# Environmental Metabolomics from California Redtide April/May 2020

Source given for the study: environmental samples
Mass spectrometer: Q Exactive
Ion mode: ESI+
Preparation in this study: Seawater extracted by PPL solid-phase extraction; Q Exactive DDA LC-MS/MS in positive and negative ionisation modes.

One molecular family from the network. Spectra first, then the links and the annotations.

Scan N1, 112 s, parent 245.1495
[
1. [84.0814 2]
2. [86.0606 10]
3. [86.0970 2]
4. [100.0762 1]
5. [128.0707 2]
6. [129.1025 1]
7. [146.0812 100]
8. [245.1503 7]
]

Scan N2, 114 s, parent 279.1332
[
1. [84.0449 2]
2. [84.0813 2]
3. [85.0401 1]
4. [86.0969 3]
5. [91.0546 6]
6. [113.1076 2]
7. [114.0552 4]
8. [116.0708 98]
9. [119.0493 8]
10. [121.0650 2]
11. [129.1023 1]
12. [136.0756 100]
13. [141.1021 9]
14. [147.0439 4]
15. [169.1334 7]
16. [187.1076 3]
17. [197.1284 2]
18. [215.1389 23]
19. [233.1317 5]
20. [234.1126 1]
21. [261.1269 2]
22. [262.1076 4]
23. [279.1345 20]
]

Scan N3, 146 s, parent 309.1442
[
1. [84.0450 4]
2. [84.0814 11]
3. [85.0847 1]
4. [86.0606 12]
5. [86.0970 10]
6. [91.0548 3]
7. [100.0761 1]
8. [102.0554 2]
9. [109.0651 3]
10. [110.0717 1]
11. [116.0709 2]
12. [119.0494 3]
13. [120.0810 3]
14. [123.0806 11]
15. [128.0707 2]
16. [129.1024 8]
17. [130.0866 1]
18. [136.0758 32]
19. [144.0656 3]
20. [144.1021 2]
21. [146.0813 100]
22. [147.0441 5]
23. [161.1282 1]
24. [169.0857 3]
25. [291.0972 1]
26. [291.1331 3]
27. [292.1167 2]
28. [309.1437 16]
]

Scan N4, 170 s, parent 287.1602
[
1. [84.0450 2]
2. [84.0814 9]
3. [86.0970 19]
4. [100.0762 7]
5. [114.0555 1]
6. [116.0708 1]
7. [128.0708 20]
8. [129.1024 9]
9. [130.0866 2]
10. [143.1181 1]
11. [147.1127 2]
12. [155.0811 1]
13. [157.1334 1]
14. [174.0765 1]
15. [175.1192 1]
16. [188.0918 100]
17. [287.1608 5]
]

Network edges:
N2 to N3: +30.0110, +CH2O
N1 to N3: +63.9947, +C4O
N1 to N4: +42.0107, +C2H2O

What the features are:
N2: Formula C14H18N2O4, ion [M+H]+. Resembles tyrosyl-proline (NC(Cc1ccc(O)cc1)C(=O)N1CCCC1C(=O)O) but not peak for peak; possibly an isomer.
N3: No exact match. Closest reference: tyrosyl-proline, NC(Cc1ccc(O)cc1)C(=O)N1CCCC1C(=O)O ([M+H]+ 279.1339), shifted by +30.0106 (+CH2O). That gives C15H20N2O5 ([M+H]+). The link is tentative.
N1: Ion C11H21N2O4+, likely [M+H]+ of C11H20N2O4; structure open.
N4: Ion formula probably C13H23N2O5+.
